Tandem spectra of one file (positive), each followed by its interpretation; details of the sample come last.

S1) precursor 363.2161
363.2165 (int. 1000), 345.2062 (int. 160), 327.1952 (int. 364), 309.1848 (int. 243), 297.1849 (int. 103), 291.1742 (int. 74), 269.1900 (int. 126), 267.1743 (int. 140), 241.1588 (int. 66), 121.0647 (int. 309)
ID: Level 2: Hydrocortisone | C21H30O5 | [M+H]+ | C1(O)CC2(C)C(CCC2(O)C(=O)CO)C2CCC3=CC(=O)CCC3(C)C12. (Steroids and steroid derivatives). RT 181 s.
Annotated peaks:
- 121.0647 = C8H9O+
- 241.1588 = C17H21O+
- 267.1743 = C19H23O+ (C2H8O4 lost)
- 269.1900 = C19H25O+ (C2H6O4 lost)
- 291.1742 = C21H23O+ (H8O4 lost)
- 297.1849 = C20H25O2+ (CH6O3 lost)
- 309.1848 = C21H25O2+ (3 H2O lost)
- 327.1952 = C21H27O3+ (2 H2O lost)
- 345.2062 = C21H29O4+ (H2O lost)
- 363.2165 = precursor

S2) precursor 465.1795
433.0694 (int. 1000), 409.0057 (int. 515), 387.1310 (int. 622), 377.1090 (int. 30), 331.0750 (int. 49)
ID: No confident match or formula. RT 253 s.

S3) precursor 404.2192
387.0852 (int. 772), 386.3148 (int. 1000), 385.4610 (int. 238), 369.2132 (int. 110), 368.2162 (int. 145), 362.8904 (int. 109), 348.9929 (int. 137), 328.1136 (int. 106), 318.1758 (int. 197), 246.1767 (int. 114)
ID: No annotation. RT 280 s.

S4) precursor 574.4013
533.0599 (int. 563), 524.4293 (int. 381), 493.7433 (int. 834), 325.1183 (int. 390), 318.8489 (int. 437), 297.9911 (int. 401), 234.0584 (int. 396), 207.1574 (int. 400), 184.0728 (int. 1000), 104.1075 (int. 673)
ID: Unassigned. RT 313 s.

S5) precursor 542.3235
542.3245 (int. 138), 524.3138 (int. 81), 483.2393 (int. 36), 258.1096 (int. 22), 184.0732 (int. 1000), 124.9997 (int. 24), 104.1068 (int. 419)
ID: lysophosphatidylcholine; LPC 20:5; C28H48NO7P; [M+H]+. RT 367 s.
Annotated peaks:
- 104.1068 = C5H14NO+
- 184.0732 = C5H15NO4P+
- 524.3138 = C28H47NO6P+ (H2O lost)
- 542.3245 = precursor

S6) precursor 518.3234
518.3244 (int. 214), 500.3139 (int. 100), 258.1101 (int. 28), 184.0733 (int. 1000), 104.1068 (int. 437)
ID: [M+H]+ of LPC 18:3, C26H48NO7P (rule-based lipid annotation). RT 372 s.
Annotated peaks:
- 104.1068 = C5H14NO+
- 184.0733 = C5H15NO4P+
- 500.3139 = C26H47NO6P+ (H2O lost)
- 518.3244 = precursor

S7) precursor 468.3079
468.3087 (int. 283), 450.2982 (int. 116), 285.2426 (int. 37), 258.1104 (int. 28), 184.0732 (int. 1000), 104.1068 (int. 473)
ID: Fragments are those of a lysophosphatidylcholine. Mass fits LPC 14:0, C22H46NO7P, as [M+H]+. RT 378 s.
Annotated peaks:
- 104.1068 = C5H14NO+
- 184.0732 = C5H15NO4P+
- 450.2982 = C22H45NO6P+ (H2O lost)
- 468.3087 = precursor

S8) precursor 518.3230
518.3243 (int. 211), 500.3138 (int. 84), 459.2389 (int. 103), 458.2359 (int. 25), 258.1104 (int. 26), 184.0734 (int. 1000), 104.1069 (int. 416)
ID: Lipid: LPC 18:3 (C26H48NO7P, [M+H]+). Double-bond position and branching are not determined. RT 385 s.
Annotated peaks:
- 104.1069 = C5H14NO+
- 184.0734 = C5H15NO4P+
- 500.3138 = C26H47NO6P+ (H2O lost)
- 518.3243 = precursor

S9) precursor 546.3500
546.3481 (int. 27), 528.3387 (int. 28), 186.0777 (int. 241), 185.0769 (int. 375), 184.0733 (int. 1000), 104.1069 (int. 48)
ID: Unassigned. RT 393 s.

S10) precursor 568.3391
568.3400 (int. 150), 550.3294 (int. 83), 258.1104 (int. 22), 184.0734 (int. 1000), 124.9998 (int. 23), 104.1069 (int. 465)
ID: LPC 22:6, C30H50NO7P, [M+H]+; lysophosphatidylcholine by its class-specific fragments. RT 397 s.
Annotated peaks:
- 104.1069 = C5H14NO+
- 184.0734 = C5H15NO4P+
- 550.3294 = C30H49NO6P+ (H2O lost)
- 568.3400 = precursor

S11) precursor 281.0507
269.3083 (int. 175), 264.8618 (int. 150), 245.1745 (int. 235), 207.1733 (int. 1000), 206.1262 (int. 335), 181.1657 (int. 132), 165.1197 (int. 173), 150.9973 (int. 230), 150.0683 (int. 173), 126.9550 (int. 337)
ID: Unassigned. RT 400 s.

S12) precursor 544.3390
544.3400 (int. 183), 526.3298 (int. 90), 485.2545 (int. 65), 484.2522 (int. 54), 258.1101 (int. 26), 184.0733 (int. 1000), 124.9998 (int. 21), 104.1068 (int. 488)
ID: Fragments are those of a lysophosphatidylcholine. Mass fits LPC 20:4, C28H50NO7P, as [M+H]+. The chain is known only by its carbons and double bonds. RT 409 s.
Annotated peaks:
- 104.1068 = C5H14NO+
- 184.0733 = C5H15NO4P+
- 526.3298 = C28H49NO6P+ (H2O lost)
- 544.3400 = precursor

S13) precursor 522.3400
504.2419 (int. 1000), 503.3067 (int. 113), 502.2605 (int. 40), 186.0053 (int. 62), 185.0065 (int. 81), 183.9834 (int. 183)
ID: No confident match or formula. RT 417 s.

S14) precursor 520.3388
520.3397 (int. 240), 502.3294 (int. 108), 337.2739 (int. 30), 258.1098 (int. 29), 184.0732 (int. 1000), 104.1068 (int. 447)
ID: Fragments are those of a lysophosphatidylcholine. Mass fits LPC 18:2, C26H50NO7P, as [M+H]+. RT 421 s.
Annotated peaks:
- 104.1068 = C5H14NO+
- 184.0732 = C5H15NO4P+
- 502.3294 = C26H49NO6P+ (H2O lost)
- 520.3397 = precursor

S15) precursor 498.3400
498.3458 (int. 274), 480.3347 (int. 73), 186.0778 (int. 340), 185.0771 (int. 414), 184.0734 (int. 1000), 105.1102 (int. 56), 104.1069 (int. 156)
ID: Unassigned. RT 443 s.

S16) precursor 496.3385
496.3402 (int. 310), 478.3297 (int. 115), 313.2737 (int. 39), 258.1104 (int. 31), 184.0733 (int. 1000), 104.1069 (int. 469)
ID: Lipid: LPC 16:0 (C24H50NO7P, [M+H]+). RT 449 s.
Annotated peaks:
- 104.1069 = C5H14NO+
- 184.0733 = C5H15NO4P+
- 478.3297 = C24H49NO6P+ (H2O lost)
- 496.3402 = precursor

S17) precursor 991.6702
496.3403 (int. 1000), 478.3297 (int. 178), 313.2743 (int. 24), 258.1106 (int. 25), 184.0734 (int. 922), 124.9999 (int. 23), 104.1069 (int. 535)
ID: Ion formula C48H101N2O14P2+; adduct and structure open. Class: Glycerophospholipids. (p = 0.99). RT 458 s.
Annotated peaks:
- 104.1069 = C5H14NO+
- 184.0734 = C5H15NO4P+

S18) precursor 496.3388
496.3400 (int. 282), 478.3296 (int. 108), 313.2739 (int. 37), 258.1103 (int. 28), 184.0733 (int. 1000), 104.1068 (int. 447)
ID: Fragments are those of a lysophosphatidylcholine. Mass fits LPC 16:0, C24H50NO7P, as [M+H]+. RT 466 s.
Annotated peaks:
- 104.1068 = C5H14NO+
- 184.0733 = C5H15NO4P+
- 478.3296 = C24H49NO6P+ (H2O lost)
- 496.3400 = precursor

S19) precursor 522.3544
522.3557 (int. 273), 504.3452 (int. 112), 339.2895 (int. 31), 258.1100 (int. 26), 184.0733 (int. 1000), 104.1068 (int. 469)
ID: lysophosphatidylcholine; LPC 18:1; C26H52NO7P; [M+H]+. The chain is known only by its carbons and double bonds. RT 469 s.
Annotated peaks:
- 104.1068 = C5H14NO+
- 184.0733 = C5H15NO4P+
- 504.3452 = C26H51NO6P+ (H2O lost)
- 522.3557 = precursor

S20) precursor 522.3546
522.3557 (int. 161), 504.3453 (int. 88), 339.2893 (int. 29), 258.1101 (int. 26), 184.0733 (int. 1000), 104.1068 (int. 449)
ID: LPC 18:1, C26H52NO7P, [M+H]+; lysophosphatidylcholine by its class-specific fragments. The chain is known only by its carbons and double bonds. RT 490 s.
Annotated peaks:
- 104.1068 = C5H14NO+
- 184.0733 = C5H15NO4P+
- 504.3453 = C26H51NO6P+ (H2O lost)
- 522.3557 = precursor

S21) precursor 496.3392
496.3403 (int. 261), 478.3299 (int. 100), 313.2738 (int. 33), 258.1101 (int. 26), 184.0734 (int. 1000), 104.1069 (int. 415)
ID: LPC 16:0, C24H50NO7P, [M+H]+; lysophosphatidylcholine by its class-specific fragments. RT 498 s.
Annotated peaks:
- 104.1069 = C5H14NO+
- 184.0734 = C5H15NO4P+
- 478.3299 = C24H49NO6P+ (H2O lost)
- 496.3403 = precursor

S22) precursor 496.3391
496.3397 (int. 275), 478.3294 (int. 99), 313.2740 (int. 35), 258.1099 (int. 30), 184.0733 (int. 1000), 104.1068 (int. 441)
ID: Level 3: LPC 16:0 | C24H50NO7P | [M+H]+. RT 508 s.
Annotated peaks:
- 104.1068 = C5H14NO+
- 184.0733 = C5H15NO4P+
- 478.3294 = C24H49NO6P+ (H2O lost)
- 496.3397 = precursor

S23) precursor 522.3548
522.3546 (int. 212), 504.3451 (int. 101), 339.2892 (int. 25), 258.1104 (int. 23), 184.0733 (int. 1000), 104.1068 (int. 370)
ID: LPC 18:1, C26H52NO7P, [M+H]+; lysophosphatidylcholine by its class-specific fragments. The chain is known only by its carbons and double bonds. RT 510 s.
Annotated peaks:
- 104.1068 = C5H14NO+
- 184.0733 = C5H15NO4P+
- 504.3451 = C26H51NO6P+ (H2O lost)
- 522.3546 = precursor

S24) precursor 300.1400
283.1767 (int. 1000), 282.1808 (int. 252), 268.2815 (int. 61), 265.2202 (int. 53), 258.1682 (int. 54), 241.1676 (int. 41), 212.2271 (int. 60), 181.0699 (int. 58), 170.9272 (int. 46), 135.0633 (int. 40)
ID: Unknown. RT 535 s.

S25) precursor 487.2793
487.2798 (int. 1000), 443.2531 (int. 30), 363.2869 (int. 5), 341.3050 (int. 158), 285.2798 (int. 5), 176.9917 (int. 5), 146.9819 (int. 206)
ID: Ion C23H45NaO7P+, likely [M+Na]+ of C23H45O7P; structure open. Class: Glycerophospholipids. (p = 0.90). RT 550 s.
Annotated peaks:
- 146.9819 = C2H5NaO4P+
- 341.3050 = C21H41O3+
- 443.2531 = C21H41NaO6P+ (C2H4O lost)
- 487.2798 = precursor
Candidates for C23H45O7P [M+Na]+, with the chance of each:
- CCCCCCCCCCCCCCCCCC(=O)OCC(O)COP1(=O)OCCO1 (in silico) (0.19)
- other (0.81)

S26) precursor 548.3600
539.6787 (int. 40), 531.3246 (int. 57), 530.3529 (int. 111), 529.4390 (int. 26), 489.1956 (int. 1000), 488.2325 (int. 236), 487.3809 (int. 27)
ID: Unassigned. RT 554 s.

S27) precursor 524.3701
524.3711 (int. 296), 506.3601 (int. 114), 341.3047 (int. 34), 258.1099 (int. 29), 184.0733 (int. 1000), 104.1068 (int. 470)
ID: Level 3: LPC 18:0 | C26H54NO7P | [M+H]+. Branching and the place of the chain on the backbone are not determined. RT 555 s.
Annotated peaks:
- 104.1068 = C5H14NO+
- 184.0733 = C5H15NO4P+
- 506.3601 = C26H53NO6P+ (H2O lost)
- 524.3711 = precursor

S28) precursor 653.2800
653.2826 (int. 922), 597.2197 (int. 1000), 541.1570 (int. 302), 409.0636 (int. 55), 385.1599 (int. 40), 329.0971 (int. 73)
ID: Unassigned. RT 581 s.

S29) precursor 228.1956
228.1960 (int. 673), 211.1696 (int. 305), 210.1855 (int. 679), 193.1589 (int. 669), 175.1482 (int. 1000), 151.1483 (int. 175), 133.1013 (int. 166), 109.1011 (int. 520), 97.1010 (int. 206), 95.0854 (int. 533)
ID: Ion formula C13H26NO2+; adduct and structure open. Class: Fatty Acyls. (p = 1.00). RT 584 s.
Annotated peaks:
- 95.0854 = C7H11+
- 97.1010 = C7H13+
- 109.1011 = C8H13+
- 133.1013 = C10H13+ (C3H13NO2 lost)
- 151.1483 = C11H19+ (C2H7NO2 lost)
- 175.1482 = C13H19+ (2 H2O + NH3 lost)
- 193.1589 = C13H21O+ (H2O + NH3 lost)
- 210.1855 = C13H24NO+ (H2O lost)
- 211.1696 = C13H23O2+ (NH3 lost)
- 228.1960 = precursor

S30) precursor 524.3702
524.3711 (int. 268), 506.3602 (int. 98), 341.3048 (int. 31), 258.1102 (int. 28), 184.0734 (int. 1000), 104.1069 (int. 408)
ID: Level 3: LPC 18:0 | C26H54NO7P | [M+H]+. RT 589 s.
Annotated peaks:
- 104.1069 = C5H14NO+
- 184.0734 = C5H15NO4P+
- 506.3602 = C26H53NO6P+ (H2O lost)
- 524.3711 = precursor

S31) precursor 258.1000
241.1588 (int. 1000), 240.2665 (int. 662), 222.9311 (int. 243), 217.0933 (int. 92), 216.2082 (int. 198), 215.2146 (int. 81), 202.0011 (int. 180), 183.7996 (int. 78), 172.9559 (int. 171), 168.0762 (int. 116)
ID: Unassigned. RT 680 s.

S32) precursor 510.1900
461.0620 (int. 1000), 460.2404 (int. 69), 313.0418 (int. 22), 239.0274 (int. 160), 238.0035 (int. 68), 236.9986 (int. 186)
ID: No confident match or formula. RT 723 s.

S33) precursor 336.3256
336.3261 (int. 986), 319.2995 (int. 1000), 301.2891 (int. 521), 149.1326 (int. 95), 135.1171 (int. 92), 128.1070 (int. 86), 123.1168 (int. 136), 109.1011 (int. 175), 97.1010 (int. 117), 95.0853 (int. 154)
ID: Ion formula C22H42NO+; adduct and structure open. (p = 0.99). RT 726 s.
Annotated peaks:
- 95.0853 = C7H11+
- 97.1010 = C7H13+
- 109.1011 = C8H13+
- 123.1168 = C9H15+
- 128.1070 = C7H14NO+
- 135.1171 = C10H15+
- 149.1326 = C11H17+
- 301.2891 = C22H37+ (H2O + NH3 lost)
- 319.2995 = C22H39O+ (NH3 lost)
- 336.3261 = precursor

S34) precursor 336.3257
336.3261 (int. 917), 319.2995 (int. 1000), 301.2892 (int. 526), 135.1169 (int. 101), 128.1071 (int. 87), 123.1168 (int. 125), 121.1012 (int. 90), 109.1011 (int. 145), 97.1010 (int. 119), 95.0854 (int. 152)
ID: Ion formula C22H42NO+; adduct and structure open. (p = 0.99). RT 741 s.
Annotated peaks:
- 95.0854 = C7H11+
- 97.1010 = C7H13+
- 109.1011 = C8H13+
- 121.1012 = C9H13+
- 123.1168 = C9H15+
- 128.1071 = C7H14NO+
- 135.1169 = C10H15+
- 301.2892 = C22H37+ (H2O + NH3 lost)
- 319.2995 = C22H39O+ (NH3 lost)
- 336.3261 = precursor

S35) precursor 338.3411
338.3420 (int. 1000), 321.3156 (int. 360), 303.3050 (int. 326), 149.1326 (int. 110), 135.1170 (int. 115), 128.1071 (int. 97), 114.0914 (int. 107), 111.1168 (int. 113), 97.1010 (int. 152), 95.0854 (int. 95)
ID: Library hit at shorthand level: FA 22:1 amide | C22H43NO | [M+H]+. Class: fatty acid amide. RT 822 s.
Annotated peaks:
- 97.1010 = C7H13+
- 111.1168 = C8H15+
- 114.0914 = C6H12NO+
- 128.1071 = C7H14NO+
- 135.1170 = C10H15+
- 149.1326 = C11H17+
- 303.3050 = C22H39+ (H2O + NH3 lost)
- 321.3156 = C22H41O+ (NH3 lost)
- 338.3420 = precursor

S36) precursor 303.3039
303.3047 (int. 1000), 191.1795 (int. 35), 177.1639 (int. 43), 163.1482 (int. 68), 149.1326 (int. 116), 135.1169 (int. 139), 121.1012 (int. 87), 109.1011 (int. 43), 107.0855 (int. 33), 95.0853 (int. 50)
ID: Ion formula C22H39+; adduct and structure open. May be an in-source fragment. (p = 1.00). RT 827 s.
Annotated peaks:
- 95.0853 = C7H11+
- 107.0855 = C8H11+
- 109.1011 = C8H13+
- 121.1012 = C9H13+
- 135.1169 = C10H15+
- 149.1326 = C11H17+
- 163.1482 = C12H19+
- 177.1639 = C13H21+
- 191.1795 = C14H23+
- 303.3047 = precursor

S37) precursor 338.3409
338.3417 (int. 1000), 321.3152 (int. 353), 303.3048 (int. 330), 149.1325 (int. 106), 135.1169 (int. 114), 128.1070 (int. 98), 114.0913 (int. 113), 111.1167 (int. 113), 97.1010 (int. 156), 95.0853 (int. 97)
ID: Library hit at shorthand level: FA 22:1 amide | C22H43NO | [M+H]+. Compound class: fatty acid amide. RT 831 s.
Annotated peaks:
- 97.1010 = C7H13+
- 111.1167 = C8H15+
- 114.0913 = C6H12NO+
- 128.1070 = C7H14NO+
- 135.1169 = C10H15+
- 149.1325 = C11H17+
- 303.3048 = C22H39+ (H2O + NH3 lost)
- 321.3152 = C22H41O+ (NH3 lost)
- 338.3417 = precursor

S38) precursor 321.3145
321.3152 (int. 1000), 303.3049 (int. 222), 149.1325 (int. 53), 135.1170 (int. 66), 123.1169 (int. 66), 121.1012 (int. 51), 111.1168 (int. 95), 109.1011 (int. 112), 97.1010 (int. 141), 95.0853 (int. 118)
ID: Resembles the [M+H-H2O]+ spectrum of Lactobacillic acid (CCCCCCC1CC1CCCCCCCCCC(=O)O, m/z 279.2682); the precursor differs by +C3H6. Ion formula C22H41O+. May be an in-source fragment of S37. RT 834 s.
Annotated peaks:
- 95.0853 = C7H11+
- 97.1010 = C7H13+
- 109.1011 = C8H13+
- 111.1168 = C8H15+
- 121.1012 = C9H13+
- 123.1169 = C9H15+
- 135.1170 = C10H15+
- 149.1325 = C11H17+
- 303.3049 = C22H39+ (H2O lost)
- 321.3152 = precursor

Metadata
Organism: Homo sapiens
MS platform: LTQ Velos ETD
Run details: clinical group: undiagnosed disease network participant (proband or relative); material: blood plasma; method: LC-MS/MS lipidomics, positive mode
Dataset: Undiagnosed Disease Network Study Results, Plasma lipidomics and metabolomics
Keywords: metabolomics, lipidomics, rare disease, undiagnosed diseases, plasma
